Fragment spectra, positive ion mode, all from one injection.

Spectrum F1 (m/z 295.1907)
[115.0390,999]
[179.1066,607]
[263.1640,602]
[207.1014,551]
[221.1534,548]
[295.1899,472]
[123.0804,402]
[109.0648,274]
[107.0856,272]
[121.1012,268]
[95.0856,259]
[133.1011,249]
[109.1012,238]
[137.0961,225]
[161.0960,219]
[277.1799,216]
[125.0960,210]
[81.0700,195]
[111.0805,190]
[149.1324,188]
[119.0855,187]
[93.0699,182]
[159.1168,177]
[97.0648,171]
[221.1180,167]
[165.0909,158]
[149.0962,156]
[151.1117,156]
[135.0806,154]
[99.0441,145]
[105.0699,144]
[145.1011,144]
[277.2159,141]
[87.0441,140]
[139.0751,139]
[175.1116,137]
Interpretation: Ion formula C17H27O4+; adduct and structure open. (p = 1.00). Eluted at 9.7 min.
Annotated peaks: 81.0700 = C6H9+; 87.0441 = C4H7O2+; 93.0699 = C7H9+; 95.0856 = C7H11+; 97.0648 = C6H9O+; 99.0441 = C5H7O2+; 105.0699 = C8H9+; 107.0856 = C8H11+; 109.0648 = C7H9O+; 109.1012 = C8H13+; 111.0805 = C7H11O+; 115.0390 = C5H7O3+; 119.0855 = C9H11+; 125.0960 = C8H13O+; 137.0961 = C9H13O+; 139.0751 = C8H11O2+; 145.1011 = C11H13+; 149.1324 = C11H17+; 151.1117 = C10H15O+; 159.1168 = C12H15+; 161.0960 = C11H13O+; 165.0909 = C10H13O2+; 175.1116 = C12H15O+; 179.1066 = C11H15O2+; 207.1014 = C12H15O3+; 221.1180 = C13H17O3+; 221.1534 = C14H21O2+; 263.1640 = C16H23O3+; 277.1799 = C17H25O3+; 295.1899 = precursor

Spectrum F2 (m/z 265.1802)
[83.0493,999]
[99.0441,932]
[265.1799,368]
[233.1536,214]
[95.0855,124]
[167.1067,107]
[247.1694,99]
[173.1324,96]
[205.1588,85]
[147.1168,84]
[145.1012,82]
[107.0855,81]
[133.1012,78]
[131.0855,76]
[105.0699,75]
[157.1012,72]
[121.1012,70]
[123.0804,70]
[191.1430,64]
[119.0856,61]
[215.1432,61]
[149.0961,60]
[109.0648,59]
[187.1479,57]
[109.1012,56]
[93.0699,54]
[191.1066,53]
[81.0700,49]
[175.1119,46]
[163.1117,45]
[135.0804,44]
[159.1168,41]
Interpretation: Ion formula C16H25O3+; adduct and structure open. (p = 0.99). Eluted at 9.8 min.
Annotated peaks: 81.0700 = C6H9+; 83.0493 = C5H7O+; 93.0699 = C7H9+; 95.0855 = C7H11+; 99.0441 = C5H7O2+; 105.0699 = C8H9+; 107.0855 = C8H11+; 109.0648 = C7H9O+; 109.1012 = C8H13+; 119.0856 = C9H11+; 131.0855 = C10H11+; 145.1012 = C11H13+; 147.1168 = C11H15+; 159.1168 = C12H15+; 163.1117 = C11H15O+; 167.1067 = C10H15O2+; 173.1324 = C13H17+; 175.1119 = C12H15O+; 187.1479 = C14H19+; 191.1066 = C12H15O2+; 191.1430 = C13H19O+; 205.1588 = C14H21O+; 215.1432 = C15H19O+; 233.1536 = C15H21O2+; 247.1694 = C16H23O2+; 265.1799 = precursor

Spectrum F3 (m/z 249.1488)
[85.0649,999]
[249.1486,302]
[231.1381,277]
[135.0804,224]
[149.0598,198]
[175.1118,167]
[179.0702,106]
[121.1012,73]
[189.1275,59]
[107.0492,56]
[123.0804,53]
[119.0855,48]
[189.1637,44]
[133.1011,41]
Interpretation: Ion formula C15H21O3+; adduct and structure open. (p = 1.00). Eluted at 9.8 min.
Annotated peaks: 85.0649 = C5H9O+; 107.0492 = C7H7O+; 119.0855 = C9H11+; 149.0598 = C9H9O2+; 175.1118 = C12H15O+; 179.0702 = C10H11O3+; 189.1275 = C13H17O+; 231.1381 = C15H19O2+; 249.1486 = precursor

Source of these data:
Source given for the study: environmental samples
Mass spectrometer: Q Exactive
Preparation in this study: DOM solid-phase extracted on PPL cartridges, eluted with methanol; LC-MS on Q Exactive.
Setting: water depth 2 m
Extract: PPL solid-phase extraction, methanol
Material: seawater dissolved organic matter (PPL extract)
Project: DOM - Patagonia Fjord
Keywords: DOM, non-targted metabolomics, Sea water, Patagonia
